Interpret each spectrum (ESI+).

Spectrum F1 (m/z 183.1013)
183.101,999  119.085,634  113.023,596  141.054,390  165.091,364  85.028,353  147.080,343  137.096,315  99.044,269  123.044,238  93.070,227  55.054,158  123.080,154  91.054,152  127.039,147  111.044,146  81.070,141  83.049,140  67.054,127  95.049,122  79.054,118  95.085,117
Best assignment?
The ion is C10H15O3+. Confidence 1.00. tR 192 s.
Peak assignments: 55.054 C4H7+ (C6H8O3 lost); 67.054 C5H7+ (C5H8O3 lost); 79.054 C6H7+ (C4H8O3 lost); 81.070 C6H9+ (C4H6O3 lost); 83.049 C5H7O+ (C5H8O2 lost); 85.028 C4H5O2+ (C6H10O lost); 91.054 C7H7+ (C3H8O3 lost); 93.070 C7H9+ (C3H6O3 lost); 95.049 C6H7O+ (C4H8O2 lost); 95.085 C7H11+ (C3H4O3 lost); 99.044 C5H7O2+ (C5H8O lost); 111.044 C6H7O2+ (C4H8O lost); 113.023 C5H5O3+ (C5H10 lost); 119.085 C9H11+ (CH2O2 + H2O lost); 123.044 C7H7O2+ (C3H8O lost); 123.080 C8H11O+ (C2H4O2 lost); 127.039 C6H7O3+ (C4H8 lost); 137.096 C9H13O+ (CH2O2 lost); 141.054 C7H9O3+ (C3H6 lost); 147.080 C10H11O+ (2 H2O lost); 165.091 C10H13O2+ (H2O lost); 183.101 C10H15O3+ precursor

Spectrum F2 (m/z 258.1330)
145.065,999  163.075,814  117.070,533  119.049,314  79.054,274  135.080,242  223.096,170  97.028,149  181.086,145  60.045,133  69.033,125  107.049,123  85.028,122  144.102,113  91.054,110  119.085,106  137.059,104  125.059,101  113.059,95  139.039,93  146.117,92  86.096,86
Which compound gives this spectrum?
Ion C12H20NO5+, likely [M+NH4]+ of C12H16O5; structure open. Confidence 0.99. tR 190 s.
Peak assignments: 69.033 C4H5O+ (C8H15NO4 lost); 79.054 C6H7+ (C6H13NO5 lost); 85.028 C4H5O2+ (C8H15NO3 lost); 91.054 C7H7+ (C5H13NO5 lost); 97.028 C5H5O2+ (C7H15NO3 lost); 107.049 C7H7O+ (C5H13NO4 lost); 113.059 C6H9O2+ (C6H11NO3 lost); 117.070 C9H9+ (C3H11NO5 lost); 119.049 C8H7O+ (C4H13NO4 lost); 119.085 C9H11+ (C3H9NO5 lost); 125.059 C7H9O2+ (C5H11NO3 lost); 135.080 C9H11O+ (C3H9NO4 lost); 137.059 C8H9O2+ (C4H11NO3 lost); 139.039 C7H7O3+ (C5H13NO2 lost); 145.065 C10H9O+ (C2H11NO4 lost); 163.075 C10H11O2+ (C2H9NO3 lost); 181.086 C10H13O3+ (C2H7NO2 lost); 223.096 C12H15O4+ (H2O + NH3 lost)

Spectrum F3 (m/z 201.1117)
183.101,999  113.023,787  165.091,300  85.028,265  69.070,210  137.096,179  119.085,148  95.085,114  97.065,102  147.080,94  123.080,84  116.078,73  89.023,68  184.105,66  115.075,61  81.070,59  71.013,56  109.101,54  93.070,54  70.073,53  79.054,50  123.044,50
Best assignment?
The ion is C10H17O4+. Confidence 1.00. tR 184 s.
Peak assignments: 69.070 C5H9+ (C5H8O4 lost); 71.013 C3H3O2+ (C7H14O2 lost); 79.054 C6H7+ (C4H10O4 lost); 81.070 C6H9+ (C4H8O4 lost); 85.028 C4H5O2+ (C6H12O2 lost); 89.023 C3H5O3+ (C7H12O lost); 93.070 C7H9+ (C3H8O4 lost); 95.085 C7H11+ (C3H6O4 lost); 97.065 C6H9O+ (C4H8O3 lost); 109.101 C8H13+ (C2H4O4 lost); 113.023 C5H5O3+ (C5H12O lost); 115.075 C6H11O2+ (C4H6O2 lost); 119.085 C9H11+ (CH6O4 lost); 123.044 C7H7O2+ (C3H10O2 lost); 123.080 C8H11O+ (C2H6O3 lost); 137.096 C9H13O+ (CH2O2 + H2O lost); 147.080 C10H11O+ (3 H2O lost); 165.091 C10H13O2+ (2 H2O lost); 183.101 C10H15O3+ (H2O lost)

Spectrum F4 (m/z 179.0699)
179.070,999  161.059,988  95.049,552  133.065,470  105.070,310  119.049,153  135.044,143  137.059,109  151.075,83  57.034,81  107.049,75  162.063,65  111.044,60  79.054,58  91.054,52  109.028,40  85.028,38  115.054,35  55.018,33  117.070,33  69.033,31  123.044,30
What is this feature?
The ion is C10H11O3+. Confidence 1.00. tR 183 s.
Peak assignments: 57.034 C3H5O+ (C7H6O2 lost); 79.054 C6H7+ (C4H4O3 lost); 91.054 C7H7+ (C3H4O3 lost); 95.049 C6H7O+ (C4H4O2 lost); 105.070 C8H9+ (C2H2O3 lost); 107.049 C7H7O+ (C3H4O2 lost); 109.028 C6H5O2+ (C4H6O lost); 111.044 C6H7O2+ (C4H4O lost); 119.049 C8H7O+ (C2H4O2 lost); 133.065 C9H9O+ (CH2O2 lost); 135.044 C8H7O2+ (C2H4O lost); 137.059 C8H9O2+ (C2H2O lost); 151.075 C9H11O2+ (CO lost); 161.059 C10H9O2+ (H2O lost); 179.070 C10H11O3+ precursor

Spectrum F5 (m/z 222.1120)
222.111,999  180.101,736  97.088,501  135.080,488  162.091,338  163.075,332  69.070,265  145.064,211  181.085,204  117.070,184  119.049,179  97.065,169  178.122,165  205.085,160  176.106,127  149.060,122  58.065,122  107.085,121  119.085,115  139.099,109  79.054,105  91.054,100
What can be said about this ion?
The ion is C12H16NO3+. Confidence 0.98. tR 183 s.
Peak assignments: 58.065 C3H8N+ (C9H8O3 lost); 69.070 C5H9+ (C7H7NO3 lost); 79.054 C6H7+ (C6H9NO3 lost); 91.054 C7H7+ (C5H9NO3 lost); 97.065 C6H9O+ (C6H7NO2 lost); 107.085 C8H11+ (C4H5NO3 lost); 117.070 C9H9+ (C3H7NO3 lost); 119.049 C8H7O+ (C4H9NO2 lost); 119.085 C9H11+ (C3H5NO3 lost); 135.080 C9H11O+ (C3H5NO2 lost); 145.064 C10H9O+ (C2H7NO2 lost); 149.060 C9H9O2+ (C3H7NO lost); 162.091 C10H12NO+ (C2H4O2 lost); 163.075 C10H11O2+ (C2H5NO lost); 176.106 C11H14NO+ (CH2O2 lost); 178.122 C11H16NO+ (CO2 lost); 180.101 C10H14NO2+ (C2H2O lost); 181.085 C10H13O3+ (C2H3N lost); 205.085 C12H13O3+ (NH3 lost); 222.111 C12H16NO3+ precursor

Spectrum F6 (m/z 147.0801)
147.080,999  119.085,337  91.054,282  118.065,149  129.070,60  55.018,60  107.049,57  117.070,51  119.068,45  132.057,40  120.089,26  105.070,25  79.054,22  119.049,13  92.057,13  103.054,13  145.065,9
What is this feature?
The ion is C10H11O+. Confidence 1.00. tR 190 s.
Peak assignments: 55.018 C3H3O+ (C7H8 lost); 79.054 C6H7+ (C4H4O lost); 91.054 C7H7+ (C3H4O lost); 105.070 C8H9+ (C2H2O lost); 107.049 C7H7O+ (C3H4 lost); 117.070 C9H9+ (CH2O lost); 119.085 C9H11+ (CO lost); 129.070 C10H9+ (H2O lost); 132.057 C9H8O+•; 147.080 C10H11O+ precursor

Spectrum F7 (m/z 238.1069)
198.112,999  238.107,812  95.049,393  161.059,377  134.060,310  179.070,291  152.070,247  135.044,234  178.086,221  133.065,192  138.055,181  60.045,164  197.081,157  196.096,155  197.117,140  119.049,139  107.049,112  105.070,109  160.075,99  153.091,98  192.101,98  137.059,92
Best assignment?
The ion is C12H16NO4+. Confidence 0.99. tR 184 s.
Peak assignments: 60.045 C2H6NO+ (C10H10O3 lost); 95.049 C6H7O+ (C6H9NO3 lost); 105.070 C8H9+ (C4H7NO4 lost); 107.049 C7H7O+ (C5H9NO3 lost); 119.049 C8H7O+ (C4H9NO3 lost); 133.065 C9H9O+ (C3H7NO3 lost); 134.060 C8H8NO+ (C4H8O3 lost); 135.044 C8H7O2+ (C4H9NO2 lost); 137.059 C8H9O2+ (C4H7NO2 lost); 138.055 C7H8NO2+ (C5H8O2 lost); 152.070 C8H10NO2+ (C4H6O2 lost); 153.091 C9H13O2+ (C3H3NO2 lost); 160.075 C10H10NO+ (C2H6O3 lost); 161.059 C10H9O2+ (C2H7NO2 lost); 178.086 C10H12NO2+ (C2H4O2 lost); 179.070 C10H11O3+ (C2H5NO lost); 192.101 C11H14NO2+ (CH2O2 lost); 196.096 C10H14NO3+ (C2H2O lost); 197.081 C10H13O4+ (C2H3N lost); 238.107 C12H16NO4+ precursor

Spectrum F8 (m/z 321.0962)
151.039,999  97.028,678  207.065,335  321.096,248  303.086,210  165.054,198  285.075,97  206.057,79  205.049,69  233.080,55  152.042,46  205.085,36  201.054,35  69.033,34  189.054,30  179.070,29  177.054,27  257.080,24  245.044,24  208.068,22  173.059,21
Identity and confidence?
The ion is C16H17O7+. Confidence 0.99. tR 184 s.
Peak assignments: 97.028 C5H5O2+; 151.039 C8H7O3+ (C8H10O4 lost); 165.054 C9H9O3+ (C7H8O4 lost); 205.049 C11H9O4+ (C5H8O3 lost); 207.065 C11H11O4+ (C5H6O3 lost); 233.080 C13H13O4+ (C3H4O3 lost); 285.075 C16H13O5+ (2 H2O lost); 303.086 C16H15O6+ (H2O lost); 321.096 C16H17O7+ precursor

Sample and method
Species: Alternaria
Instrument: Q Exactive
Preparation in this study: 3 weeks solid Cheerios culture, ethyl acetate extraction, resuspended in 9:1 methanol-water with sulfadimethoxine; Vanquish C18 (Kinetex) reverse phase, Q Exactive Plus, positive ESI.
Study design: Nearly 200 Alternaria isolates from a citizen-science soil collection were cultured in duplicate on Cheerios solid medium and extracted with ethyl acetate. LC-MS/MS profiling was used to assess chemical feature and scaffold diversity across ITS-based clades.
Extract: ethyl acetate
Time: 3 weeks
Method: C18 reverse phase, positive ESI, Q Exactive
Material: fungal culture extract
Dataset: Chemical and Genetic Fungal Diversity
